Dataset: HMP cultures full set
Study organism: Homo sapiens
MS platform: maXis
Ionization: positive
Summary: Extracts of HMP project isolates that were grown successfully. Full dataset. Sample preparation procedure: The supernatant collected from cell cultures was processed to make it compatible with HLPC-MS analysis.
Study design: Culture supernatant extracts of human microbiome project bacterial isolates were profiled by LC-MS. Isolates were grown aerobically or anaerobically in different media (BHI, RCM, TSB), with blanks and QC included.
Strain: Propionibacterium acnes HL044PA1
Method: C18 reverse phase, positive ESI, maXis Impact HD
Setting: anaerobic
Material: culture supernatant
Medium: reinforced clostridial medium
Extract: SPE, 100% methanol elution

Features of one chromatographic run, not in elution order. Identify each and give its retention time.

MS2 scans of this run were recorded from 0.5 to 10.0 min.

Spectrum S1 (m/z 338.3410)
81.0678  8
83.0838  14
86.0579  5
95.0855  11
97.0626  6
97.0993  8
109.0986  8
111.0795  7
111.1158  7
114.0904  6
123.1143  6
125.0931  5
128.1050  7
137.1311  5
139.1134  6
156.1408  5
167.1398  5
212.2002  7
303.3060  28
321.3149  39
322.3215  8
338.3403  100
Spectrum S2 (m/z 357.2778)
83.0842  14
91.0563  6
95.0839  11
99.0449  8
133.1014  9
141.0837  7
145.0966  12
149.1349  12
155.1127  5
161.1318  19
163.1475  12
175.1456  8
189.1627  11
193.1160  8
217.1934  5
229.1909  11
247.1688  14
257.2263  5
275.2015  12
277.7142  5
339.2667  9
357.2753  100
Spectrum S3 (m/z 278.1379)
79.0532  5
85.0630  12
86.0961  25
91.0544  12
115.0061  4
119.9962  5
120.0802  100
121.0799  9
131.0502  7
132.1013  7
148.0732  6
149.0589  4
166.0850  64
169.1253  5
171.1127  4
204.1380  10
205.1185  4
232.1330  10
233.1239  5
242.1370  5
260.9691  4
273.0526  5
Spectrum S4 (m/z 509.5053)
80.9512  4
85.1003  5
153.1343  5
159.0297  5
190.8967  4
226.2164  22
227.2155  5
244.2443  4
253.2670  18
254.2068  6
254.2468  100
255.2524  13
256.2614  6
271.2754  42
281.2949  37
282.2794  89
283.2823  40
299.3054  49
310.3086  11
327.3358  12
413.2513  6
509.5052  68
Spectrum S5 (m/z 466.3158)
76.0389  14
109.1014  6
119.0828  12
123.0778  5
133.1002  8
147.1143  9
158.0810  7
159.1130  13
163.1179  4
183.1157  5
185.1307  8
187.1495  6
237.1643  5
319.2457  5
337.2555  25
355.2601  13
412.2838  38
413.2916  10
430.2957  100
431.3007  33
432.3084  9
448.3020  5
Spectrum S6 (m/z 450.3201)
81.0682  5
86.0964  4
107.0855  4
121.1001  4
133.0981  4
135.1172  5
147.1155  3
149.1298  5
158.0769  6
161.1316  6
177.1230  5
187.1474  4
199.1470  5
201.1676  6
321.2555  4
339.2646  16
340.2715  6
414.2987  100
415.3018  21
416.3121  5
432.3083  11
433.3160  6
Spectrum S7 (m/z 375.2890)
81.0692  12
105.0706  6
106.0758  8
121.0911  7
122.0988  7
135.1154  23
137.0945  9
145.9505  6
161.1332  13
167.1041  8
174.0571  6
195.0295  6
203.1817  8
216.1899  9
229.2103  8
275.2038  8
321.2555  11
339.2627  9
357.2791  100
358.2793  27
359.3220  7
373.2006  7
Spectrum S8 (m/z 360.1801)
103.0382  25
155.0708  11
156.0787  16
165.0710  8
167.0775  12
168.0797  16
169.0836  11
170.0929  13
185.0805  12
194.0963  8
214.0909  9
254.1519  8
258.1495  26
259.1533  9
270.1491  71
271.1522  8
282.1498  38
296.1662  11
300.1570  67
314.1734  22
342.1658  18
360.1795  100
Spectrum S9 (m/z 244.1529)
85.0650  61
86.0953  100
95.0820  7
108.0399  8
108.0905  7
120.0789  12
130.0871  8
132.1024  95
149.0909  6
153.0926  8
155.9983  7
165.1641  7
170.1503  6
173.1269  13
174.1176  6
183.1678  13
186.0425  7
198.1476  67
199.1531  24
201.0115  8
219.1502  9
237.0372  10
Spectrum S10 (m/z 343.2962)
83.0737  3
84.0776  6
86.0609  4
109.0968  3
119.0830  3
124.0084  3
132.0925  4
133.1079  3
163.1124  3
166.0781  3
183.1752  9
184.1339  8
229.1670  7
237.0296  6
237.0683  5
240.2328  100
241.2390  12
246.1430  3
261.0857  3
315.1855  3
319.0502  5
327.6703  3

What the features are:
S1 (338.3410): Likely formula C22H43NO ([M+H]+, ion C22H44NO+). Likely class: Fatty Acyls. (p = 0.96). It comes off at 464 s.
Fragment ions: 338.3403 precursor | 321.3149 C22H41O+ (loss of NH3) | 303.3060 C22H39+ (loss of H2O + NH3) | 212.2002 C13H26NO+ | 137.1311 C10H17+ | 114.0904 C6H12NO+ | 111.1158 C8H15+ | 111.0795 C7H11O+ | 95.0855 C7H11+
S2 (357.2778): Ion formula C24H37O2+; adduct and structure open. It comes off at 245 s.
Fragment ions: 357.2753 precursor | 339.2667 C24H35O+ (loss of H2O) | 275.2015 C18H27O2+ (loss of C6H10) | 257.2263 C19H29+ | 247.1688 C16H23O2+ | 217.1934 C16H25+ | 189.1627 C14H21+ | 163.1475 C12H19+ | 161.1318 C12H17+ | 133.1014 C10H13+ | 99.0449 C5H7O2+ | 83.0842 C6H11+
S3 (278.1379): Likely formula C15H19NO4 ([M+H]+, ion C15H20NO4+). Likely class: Carboxylic acids and derivatives. (p = 0.99). It comes off at 205 s.
Fragment ions: 232.1330 C14H18NO2+ (loss of CH2O2) | 204.1380 C13H18NO+ (loss of C2H2O3) | 166.0850 C9H12NO2+ | 149.0589 C9H9O2+ | 132.1013 C6H14NO2+ | 120.0802 C8H10N+ | 91.0544 C7H7+ | 86.0961 C5H12N+ | 79.0532 C6H7+
Ranked candidates for C15H19NO4 [M+H]+: 0.08 CC(C)CC(=O)C(=O)NC(Cc1ccccc1)C(=O)O (in silico) | 0.06 2-(5-oxohexanoylamino)-3-phenylpropanoic acid, CC(=O)CCCC(=O)NC(Cc1ccccc1)C(=O)O | 0.86 none of these
S4 (509.5053): Likely formula C32H64N2O2 ([M+H]+, ion C32H65N2O2+). Likely class: Fatty Acyls. (p = 0.93). It comes off at 558 s.
Fragment ions: 509.5052 precursor | 327.3358 C20H43N2O+ | 310.3086 C20H40NO+ | 299.3054 C18H39N2O+ | 282.2794 C18H36NO+ | 281.2949 C18H37N2+ | 271.2754 C16H35N2O+ | 256.2614 C16H34NO+ | 254.2468 C16H32NO+ | 226.2164 C14H28NO+ | 85.1003 C6H13+
Ranked candidates for C32H64N2O2 [M+H]+: 0.50 N-[2-(tetradecanoylamino)ethyl]hexadecanamide, CCCCCCCCCCCCCCCC(=O)NCCNC(=O)CCCCCCCCCCCCC | 0.50 none of these
S5 (466.3158): [M+H]+ of C26H43NO6. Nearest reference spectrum glycohyocholic acid, CC(CCC(=O)NCC(=O)O)C1CCC2C3C(O)C(O)C4CC(O)CCC4(C)C3CCC12C; the fit is partial, so an isomer is as likely. Compound class: Steroids and steroid derivatives. It comes off at 186 s.
Fragment ions: 448.3020 C26H42NO5+ (loss of H2O) | 430.2957 C26H40NO4+ (loss of 2 H2O) | 412.2838 C26H38NO3+ (loss of 3 H2O) | 355.2601 C24H35O2+ | 337.2555 C17H37O6+ | 319.2457 C17H35O5+ | 76.0389 C2H6NO2+
S6 (450.3201): [M+H]+ of C26H43NO5. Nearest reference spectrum Glycoursodeoxycholic acid, C(=O)(O)CNC(=O)CCC(C)C1CCC2C3C(O)CC4CC(O)CCC4(C)C3CCC12C; the fit is partial, so an isomer is as likely. The spectrum does not separate it from Glycohyodeoxycholic acid (CC(CCC(=O)NCC(=O)O)C1CCC2C3CC(O)C4CC(O)CCC4(C)C3CCC12C). It comes off at 194 s.
Fragment ions: 432.3083 C26H42NO4+ (loss of H2O) | 414.2987 C26H40NO3+ (loss of 2 H2O) | 321.2555 C24H33+ | 199.1470 C15H19+ | 187.1474 C14H19+ | 161.1316 C12H17+ | 147.1155 C11H15+ | 135.1172 C10H15+ | 121.1001 C9H13+
S7 (375.2890): Ion formula C24H39O3+; adduct and structure open. Likely class: Steroids and steroid derivatives. (p = 1.00). It comes off at 219 s.
Fragment ions: 357.2791 C24H37O2+ (loss of H2O) | 321.2555 C24H33+ (loss of 3 H2O) | 161.1332 C12H17+ | 137.0945 C9H13O+ | 135.1154 C10H15+ | 105.0706 C8H9+ | 81.0692 C6H9+
S8 (360.1801): Likely formula C20H25NO5 ([M+H]+, ion C20H26NO5+). (p = 0.93). It comes off at 190 s.
Fragment ions: 360.1795 precursor | 314.1734 C19H24NO3+ (loss of CH2O2) | 300.1570 C18H22NO3+ (loss of C2H4O2) | 282.1498 C18H20NO2+ (loss of C2H6O3) | 270.1491 C17H20NO2+ (loss of C3H6O3) | 258.1495 C16H20NO2+ | 254.1519 C17H20NO+ | 194.0963 C14H12N+ | 185.0805 C9H13O4+ | 168.0797 C12H10N+ | 155.0708 C8H11O3+ | 103.0382 C4H7O3+
S9 (244.1529): Ion formula C12H22NO4+; adduct and structure open. Likely class: Carboxylic acids and derivatives. (p = 1.00). It comes off at 203 s.
Fragment ions: 198.1476 C11H20NO2+ (loss of CH2O2) | 132.1024 C6H14NO2+ | 130.0871 C6H12NO2+ | 86.0953 C5H12N+ | 85.0650 C5H9O+
S10 (343.2962): Ion formula C19H39N2O3+; adduct and structure open. It comes off at 211 s.
Fragment ions: 240.2328 C15H30NO+ | 184.1339 C10H18NO2+ | 183.1752 C12H23O+ | 86.0609 C4H8NO+
